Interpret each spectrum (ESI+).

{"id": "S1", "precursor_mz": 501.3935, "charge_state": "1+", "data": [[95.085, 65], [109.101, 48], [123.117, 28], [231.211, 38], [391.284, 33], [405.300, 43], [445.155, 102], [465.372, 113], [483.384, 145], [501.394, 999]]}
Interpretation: Ion formula C32H53O4+; adduct and structure open. Retention 5.5 min.
Annotated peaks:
  95.085 = C7H11+
  109.101 = C8H13+
  123.117 = C9H15+
  231.211 = C17H27+
  391.284 = C24H39O4+
  405.300 = C25H41O4+
  465.372 = C32H49O2+
  483.384 = C32H51O3+
  501.394 = precursor

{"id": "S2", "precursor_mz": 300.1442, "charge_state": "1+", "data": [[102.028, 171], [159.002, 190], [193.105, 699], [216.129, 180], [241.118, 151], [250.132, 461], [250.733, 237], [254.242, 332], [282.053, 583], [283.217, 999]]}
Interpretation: Not annotated. Retention 4.4 min.

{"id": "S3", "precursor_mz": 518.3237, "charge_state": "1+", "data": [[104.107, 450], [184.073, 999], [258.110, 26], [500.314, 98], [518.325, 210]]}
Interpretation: Lipid: LPC 18:3 (C26H48NO7P, [M+H]+). Retention 6.2 min.
Annotated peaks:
  104.107 = C5H14NO+
  184.073 = C5H15NO4P+
  500.314 = C26H47NO6P+
  518.325 = precursor

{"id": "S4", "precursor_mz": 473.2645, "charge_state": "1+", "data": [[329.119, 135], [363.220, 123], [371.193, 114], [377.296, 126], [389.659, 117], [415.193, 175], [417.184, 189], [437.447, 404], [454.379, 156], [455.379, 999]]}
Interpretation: No annotation. Retention 4.1 min.

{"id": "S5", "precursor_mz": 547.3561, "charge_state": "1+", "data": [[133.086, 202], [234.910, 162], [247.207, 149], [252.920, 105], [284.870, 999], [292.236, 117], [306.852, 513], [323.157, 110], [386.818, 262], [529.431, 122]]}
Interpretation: Not annotated. Retention 5.7 min.

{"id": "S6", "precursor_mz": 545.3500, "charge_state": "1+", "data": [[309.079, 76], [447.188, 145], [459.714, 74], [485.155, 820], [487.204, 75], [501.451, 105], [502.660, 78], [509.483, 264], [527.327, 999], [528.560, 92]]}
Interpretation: Unknown. Retention 4.8 min.

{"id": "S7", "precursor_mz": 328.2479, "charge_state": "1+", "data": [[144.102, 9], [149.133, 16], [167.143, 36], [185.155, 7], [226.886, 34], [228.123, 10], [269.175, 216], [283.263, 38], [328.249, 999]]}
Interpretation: Ion formula C18H34NO4+; adduct and structure open. Likely class: Fatty Acyls. Retention 3.5 min.
Annotated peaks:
  144.102 = C7H14NO2+
  149.133 = C11H17+
  167.143 = C11H19O+
  228.123 = C11H18NO4+
  269.175 = C15H25O4+
  328.249 = precursor

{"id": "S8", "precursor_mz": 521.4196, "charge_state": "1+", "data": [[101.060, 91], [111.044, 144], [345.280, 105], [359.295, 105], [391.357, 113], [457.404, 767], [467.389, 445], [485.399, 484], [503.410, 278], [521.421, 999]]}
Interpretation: Best ion formula, uncertain: C32H57O5+. Retention 6.5 min.
Annotated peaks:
  101.060 = C5H9O2+
  111.044 = C6H7O2+
  345.280 = C23H37O2+
  359.295 = C24H39O2+
  391.357 = C26H47O2+
  457.404 = C31H53O2+
  467.389 = C32H51O2+
  485.399 = C32H53O3+
  503.410 = C32H55O4+
  521.421 = precursor

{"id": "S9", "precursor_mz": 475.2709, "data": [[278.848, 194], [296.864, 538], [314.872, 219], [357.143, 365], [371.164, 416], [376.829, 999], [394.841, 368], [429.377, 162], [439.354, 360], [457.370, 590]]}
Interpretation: Not annotated. Retention 4.2 min.

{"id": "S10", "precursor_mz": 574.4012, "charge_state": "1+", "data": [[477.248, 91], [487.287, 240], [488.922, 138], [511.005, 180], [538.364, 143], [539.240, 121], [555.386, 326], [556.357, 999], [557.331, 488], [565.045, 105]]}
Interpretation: Unknown. Retention 5.3 min.

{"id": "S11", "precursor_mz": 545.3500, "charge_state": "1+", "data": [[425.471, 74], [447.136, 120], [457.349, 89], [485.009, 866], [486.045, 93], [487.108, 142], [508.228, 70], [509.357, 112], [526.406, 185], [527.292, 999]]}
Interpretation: Not annotated. Retention 4.9 min.

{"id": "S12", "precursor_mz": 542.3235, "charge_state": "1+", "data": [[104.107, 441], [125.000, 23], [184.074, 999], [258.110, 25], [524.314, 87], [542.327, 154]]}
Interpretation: Fragments are those of a lysophosphatidylcholine. Mass fits LPC 20:5, C28H48NO7P, as [M+H]+. Retention 6.1 min.
Annotated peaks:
  104.107 = C5H14NO+
  184.074 = C5H15NO4P+
  524.314 = C28H47NO6P+
  542.327 = precursor

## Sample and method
Species: Homo sapiens
Instrument: LTQ Velos ETD
This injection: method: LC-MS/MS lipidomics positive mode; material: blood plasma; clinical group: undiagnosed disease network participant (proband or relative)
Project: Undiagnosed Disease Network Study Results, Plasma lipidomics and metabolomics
